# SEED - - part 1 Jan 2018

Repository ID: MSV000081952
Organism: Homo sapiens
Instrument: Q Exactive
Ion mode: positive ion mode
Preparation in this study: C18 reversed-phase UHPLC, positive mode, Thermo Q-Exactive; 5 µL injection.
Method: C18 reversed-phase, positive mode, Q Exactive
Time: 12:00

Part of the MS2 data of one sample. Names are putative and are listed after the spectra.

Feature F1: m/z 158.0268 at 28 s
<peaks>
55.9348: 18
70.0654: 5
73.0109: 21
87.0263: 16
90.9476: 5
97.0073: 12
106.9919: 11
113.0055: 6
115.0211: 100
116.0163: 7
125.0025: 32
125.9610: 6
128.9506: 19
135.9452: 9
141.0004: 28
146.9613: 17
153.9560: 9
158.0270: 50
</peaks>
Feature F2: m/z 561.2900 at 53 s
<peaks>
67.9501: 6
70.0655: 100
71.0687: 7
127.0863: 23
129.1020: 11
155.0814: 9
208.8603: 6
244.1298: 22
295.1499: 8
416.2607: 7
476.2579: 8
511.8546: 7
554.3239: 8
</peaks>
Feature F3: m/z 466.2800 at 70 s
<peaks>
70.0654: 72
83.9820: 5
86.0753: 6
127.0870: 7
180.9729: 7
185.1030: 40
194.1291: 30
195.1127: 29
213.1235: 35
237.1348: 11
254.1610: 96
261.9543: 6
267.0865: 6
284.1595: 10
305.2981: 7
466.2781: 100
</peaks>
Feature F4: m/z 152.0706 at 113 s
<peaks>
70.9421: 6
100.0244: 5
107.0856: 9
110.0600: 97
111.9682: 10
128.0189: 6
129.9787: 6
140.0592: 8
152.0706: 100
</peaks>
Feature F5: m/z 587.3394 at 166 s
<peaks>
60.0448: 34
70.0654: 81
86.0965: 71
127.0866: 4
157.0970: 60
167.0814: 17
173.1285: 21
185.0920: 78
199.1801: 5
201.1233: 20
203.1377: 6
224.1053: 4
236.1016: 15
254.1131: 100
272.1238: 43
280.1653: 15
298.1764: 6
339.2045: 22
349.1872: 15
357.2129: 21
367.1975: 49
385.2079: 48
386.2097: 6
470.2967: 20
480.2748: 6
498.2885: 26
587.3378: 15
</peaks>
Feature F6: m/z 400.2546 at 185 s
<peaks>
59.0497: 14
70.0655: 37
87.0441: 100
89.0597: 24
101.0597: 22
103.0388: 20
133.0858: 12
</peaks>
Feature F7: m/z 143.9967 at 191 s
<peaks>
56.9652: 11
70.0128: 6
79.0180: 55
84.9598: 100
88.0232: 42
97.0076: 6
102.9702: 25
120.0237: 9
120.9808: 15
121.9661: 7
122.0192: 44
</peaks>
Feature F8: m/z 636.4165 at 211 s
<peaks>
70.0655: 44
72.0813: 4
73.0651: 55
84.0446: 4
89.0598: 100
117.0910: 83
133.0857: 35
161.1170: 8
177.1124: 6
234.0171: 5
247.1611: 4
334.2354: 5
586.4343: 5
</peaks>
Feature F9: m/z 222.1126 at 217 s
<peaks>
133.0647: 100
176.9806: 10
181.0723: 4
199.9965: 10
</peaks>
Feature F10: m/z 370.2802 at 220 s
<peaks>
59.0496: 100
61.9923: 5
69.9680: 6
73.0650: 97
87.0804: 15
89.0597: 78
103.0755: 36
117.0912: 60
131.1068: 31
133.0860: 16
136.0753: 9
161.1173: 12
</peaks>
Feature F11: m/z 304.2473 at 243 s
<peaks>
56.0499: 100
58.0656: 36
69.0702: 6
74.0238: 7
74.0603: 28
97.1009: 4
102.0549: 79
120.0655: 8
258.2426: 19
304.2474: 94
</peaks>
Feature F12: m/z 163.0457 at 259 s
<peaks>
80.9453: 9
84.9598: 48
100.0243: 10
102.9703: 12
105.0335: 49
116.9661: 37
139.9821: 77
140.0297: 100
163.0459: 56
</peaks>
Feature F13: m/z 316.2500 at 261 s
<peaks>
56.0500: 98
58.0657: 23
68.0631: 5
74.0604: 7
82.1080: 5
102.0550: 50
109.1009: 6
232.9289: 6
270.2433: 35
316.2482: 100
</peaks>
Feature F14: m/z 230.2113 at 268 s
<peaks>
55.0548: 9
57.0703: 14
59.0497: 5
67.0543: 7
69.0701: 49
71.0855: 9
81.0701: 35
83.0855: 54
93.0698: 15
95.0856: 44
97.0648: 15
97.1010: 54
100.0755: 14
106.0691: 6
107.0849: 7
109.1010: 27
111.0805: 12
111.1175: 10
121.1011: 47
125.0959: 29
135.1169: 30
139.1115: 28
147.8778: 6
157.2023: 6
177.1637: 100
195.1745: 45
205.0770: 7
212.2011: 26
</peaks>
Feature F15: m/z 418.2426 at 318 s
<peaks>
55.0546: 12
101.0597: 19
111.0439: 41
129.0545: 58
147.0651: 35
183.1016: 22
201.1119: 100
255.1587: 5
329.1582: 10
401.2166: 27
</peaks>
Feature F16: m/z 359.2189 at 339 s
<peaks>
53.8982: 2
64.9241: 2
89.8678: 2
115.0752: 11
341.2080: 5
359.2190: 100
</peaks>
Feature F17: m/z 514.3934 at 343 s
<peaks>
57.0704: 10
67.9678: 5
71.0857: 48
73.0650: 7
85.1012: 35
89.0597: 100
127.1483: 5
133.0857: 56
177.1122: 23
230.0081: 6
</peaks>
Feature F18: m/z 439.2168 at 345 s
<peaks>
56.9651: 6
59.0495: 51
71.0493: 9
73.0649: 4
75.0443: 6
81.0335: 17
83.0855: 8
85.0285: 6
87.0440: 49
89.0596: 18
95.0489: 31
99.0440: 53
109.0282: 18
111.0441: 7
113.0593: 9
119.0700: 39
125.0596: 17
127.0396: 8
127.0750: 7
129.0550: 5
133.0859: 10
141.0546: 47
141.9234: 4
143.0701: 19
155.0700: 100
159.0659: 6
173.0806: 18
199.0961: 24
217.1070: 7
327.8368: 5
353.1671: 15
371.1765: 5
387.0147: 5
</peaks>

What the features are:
F1 (158.0268): Ion formula C6H8NO2S+; adduct and structure open.
Annotated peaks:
m/z 70.0654 C4H8N+ (loss of C2O2S)
m/z 73.0109 C3H5S+ (loss of C3H3NO2)
m/z 87.0263 C4H7S+ (loss of C2HNO2)
m/z 113.0055 C5H5OS+ (loss of CH3NO)
m/z 115.0211 C5H7OS+ (loss of HNCO)
m/z 116.0163 C4H6NOS+ (loss of C2H2O)
m/z 141.0004 C6H5O2S+ (loss of NH3)
m/z 158.0270 precursor
F2 (561.2900): No confident match or formula.
F3 (466.2800): Likely formula C21H35N7O5 ([M+H]+, ion C21H36N7O5+). (p = 0.96).
Candidates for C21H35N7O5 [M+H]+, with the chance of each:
N=C(N)NCCCC(NC(=O)C1CCCN1)C(=O)N1CCCC1C(=O)N1CCCC1C(=O)O (in silico): 19%
N=C(N)NCCCC(N)C(=O)N1CCCC1C(=O)N1CCCC1C(=O)N1CCCC1C(=O)O (in silico): 3%
something else: 78%
Annotated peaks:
m/z 70.0654 C4H8N+
m/z 127.0870 C6H11N2O+
m/z 185.1030 C7H13N4O2+
m/z 194.1291 C10H16N3O+
m/z 195.1127 C10H15N2O2+
m/z 213.1235 C10H17N2O3+
m/z 237.1348 C11H17N4O2+
m/z 254.1610 C11H20N5O2+
m/z 284.1595 C13H22N3O4+
m/z 466.2781 precursor
F4 (152.0706): Likely formula C8H9NO2 ([M+H]+, ion C8H10NO2+).
Candidates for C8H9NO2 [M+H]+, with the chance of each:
Acetaminophen, CC(=O)Nc1ccc(O)cc1: 35%
2-Acetamidophenol, CC(=O)Nc1ccccc1O: 5%
something else: 60%
Annotated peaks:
m/z 110.0600 C6H8NO+ (loss of C2H2O)
m/z 152.0706 precursor
F5 (587.3394): Likely formula C26H46N6O9 ([M+H]+, ion C26H47N6O9+). (p = 0.99).
Annotated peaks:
m/z 60.0448 C2H6NO+
m/z 70.0654 C4H8N+
m/z 86.0965 C5H12N+
m/z 127.0866 C6H11N2O+
m/z 157.0970 C7H13N2O2+
m/z 167.0814 C8H11N2O2+
m/z 173.1285 C8H17N2O2+
m/z 185.0920 C8H13N2O3+
m/z 199.1801 C11H23N2O+
m/z 201.1233 C9H17N2O3+
m/z 236.1016 C9H12N6O2+•
m/z 254.1131 C11H16N3O4+
m/z 272.1238 C11H18N3O5+
m/z 280.1653 C14H22N3O3+
m/z 298.1764 C14H24N3O4+
m/z 339.2045 C18H29NO5+•
m/z 385.2079 C17H29N4O6+
m/z 470.2967 C22H40N5O6+
m/z 587.3378 precursor
F6 (400.2546): Ion formula C17H38NO9+; adduct and structure open. (p = 0.97).
Annotated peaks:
m/z 59.0497 C3H7O+
m/z 87.0441 C4H7O2+
m/z 89.0597 C4H9O2+
m/z 101.0597 C5H9O2+
m/z 103.0388 C4H7O3+
m/z 133.0858 C6H13O3+
F7 (143.9967): No confident match or formula.
F8 (636.4165): Ion formula C28H62NO14+; adduct and structure open.
Annotated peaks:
m/z 73.0651 C4H9O+
m/z 89.0598 C4H9O2+
m/z 117.0910 C6H13O2+
m/z 133.0857 C6H13O3+
m/z 161.1170 C8H17O3+
m/z 177.1124 C8H17O4+
F9 (222.1126): Ion formula C12H16NO3+; adduct and structure open. (p = 1.00).
Annotated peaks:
m/z 133.0647 C9H9O+ (loss of C3H7NO2)
F10 (370.2802): Likely formula C17H36O7 ([M+NH4]+, ion C17H40NO7+). Class: Organooxygen compounds. (p = 0.99).
Candidates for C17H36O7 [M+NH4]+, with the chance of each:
CCCOCCOCCOCCOCCOCCOCCOCC: 13%
something else: 87%
Annotated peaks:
m/z 59.0496 C3H7O+
m/z 73.0650 C4H9O+
m/z 87.0804 C5H11O+
m/z 89.0597 C4H9O2+
m/z 103.0755 C5H11O2+
m/z 117.0912 C6H13O2+
m/z 131.1068 C7H15O2+
m/z 133.0860 C6H13O3+
m/z 161.1173 C8H17O3+
F11 (304.2473): Likely formula C16H33NO4 ([M+H]+, ion C16H34NO4+). (p = 0.83).
Annotated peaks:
m/z 56.0499 C3H6N+
m/z 58.0656 C3H8N+
m/z 69.0702 C5H9+
m/z 74.0238 C2H4NO2+
m/z 74.0603 C3H8NO+
m/z 97.1009 C7H13+
m/z 102.0549 C4H8NO2+
m/z 120.0655 C4H10NO3+
m/z 258.2426 C15H32NO2+ (loss of CH2O2)
m/z 304.2474 precursor
F12 (163.0457): Unknown.
F13 (316.2500): Ion formula C17H34NO4+; adduct and structure open. (p = 1.00).
Annotated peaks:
m/z 56.0500 C3H6N+
m/z 58.0657 C3H8N+
m/z 74.0604 C3H8NO+
m/z 102.0550 C4H8NO2+
m/z 109.1009 C8H13+
m/z 270.2433 C16H32NO2+ (loss of CH2O2)
m/z 316.2482 precursor
F14 (230.2113): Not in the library, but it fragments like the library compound (CCCC(C)CC(CN)CC(=O)O) offset by +42.0470 = +C3H6. Likely C13H27NO2, observed as [M+H]+. The scaffold is a hypothesis.
Annotated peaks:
m/z 55.0548 C4H7+
m/z 57.0703 C4H9+
m/z 59.0497 C3H7O+
m/z 67.0543 C5H7+
m/z 69.0701 C5H9+
m/z 71.0855 C5H11+
m/z 81.0701 C6H9+
m/z 83.0855 C6H11+
m/z 93.0698 C7H9+
m/z 95.0856 C7H11+
m/z 97.0648 C6H9O+
m/z 97.1010 C7H13+
m/z 100.0755 C5H10NO+
m/z 107.0849 C8H11+
m/z 109.1010 C8H13+
m/z 111.0805 C7H11O+
m/z 111.1175 C8H15+
m/z 121.1011 C9H13+
m/z 125.0959 C8H13O+
m/z 135.1169 C10H15+ (loss of C3H13NO2)
m/z 177.1637 C13H21+ (loss of 2 H2O + NH3)
m/z 195.1745 C13H23O+ (loss of H2O + NH3)
m/z 212.2011 C13H26NO+ (loss of H2O)
F15 (418.2426): Tentative: (AA-BD)2 cylic (C20H32O8, [M+NH4]+), O=C1CCCCC(=O)OCCCCOC(=O)CCCCC(=O)OCCCCO1, or a close isomer.
Annotated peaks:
m/z 55.0546 C4H7+
m/z 101.0597 C5H9O2+
m/z 111.0439 C6H7O2+
m/z 129.0545 C6H9O3+
m/z 147.0651 C6H11O4+
m/z 183.1016 C10H15O3+
m/z 201.1119 C10H17O4+
m/z 255.1587 C14H23O4+
m/z 401.2166 C20H33O8+ (loss of NH3)
F16 (359.2189): Likely formula C17H36O5 ([M+K]+, ion C17H36KO5+). Another ion of the same compound would help confirm this. (p = 0.91).
Annotated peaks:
m/z 115.0752 C6H11O2+
m/z 341.2080 C17H34KO4+ (loss of H2O)
m/z 359.2190 precursor
F17 (514.3934): Likely formula C25H52O9 ([M+NH4]+, ion C25H56NO9+). (p = 0.96).
Candidates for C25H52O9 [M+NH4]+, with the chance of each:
CCCCCCCCCOCCOCCOCCOCCOCCOCCOCCOCCO: 46%
CC(C)CCCCCCOCCOCCOCCOCCOCCOCCOCCOCCO (in silico): 3%
something else: 51%
Annotated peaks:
m/z 57.0704 C4H9+
m/z 71.0857 C5H11+
m/z 73.0650 C4H9O+
m/z 85.1012 C6H13+
m/z 89.0597 C4H9O2+
m/z 127.1483 C9H19+
m/z 133.0857 C6H13O3+
m/z 177.1122 C8H17O4+
F18 (439.2168): Ion formula probably C19H35O11+.
Annotated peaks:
m/z 59.0495 C3H7O+
m/z 71.0493 C4H7O+
m/z 73.0649 C4H9O+
m/z 75.0443 C3H7O2+
m/z 81.0335 C5H5O+
m/z 83.0855 C6H11+
m/z 85.0285 C4H5O2+
m/z 87.0440 C4H7O2+
m/z 89.0596 C4H9O2+
m/z 95.0489 C6H7O+
m/z 99.0440 C5H7O2+
m/z 109.0282 C6H5O2+
m/z 111.0441 C6H7O2+
m/z 113.0593 C6H9O2+
m/z 119.0700 C5H11O3+
m/z 125.0596 C7H9O2+
m/z 127.0396 C6H7O3+
m/z 127.0750 C7H11O2+
m/z 129.0550 C6H9O3+
m/z 133.0859 C6H13O3+
m/z 141.0546 C7H9O3+
m/z 143.0701 C7H11O3+
m/z 155.0700 C8H11O3+
m/z 159.0659 C7H11O4+
m/z 173.0806 C8H13O4+
m/z 199.0961 C10H15O4+
m/z 217.1070 C10H17O5+
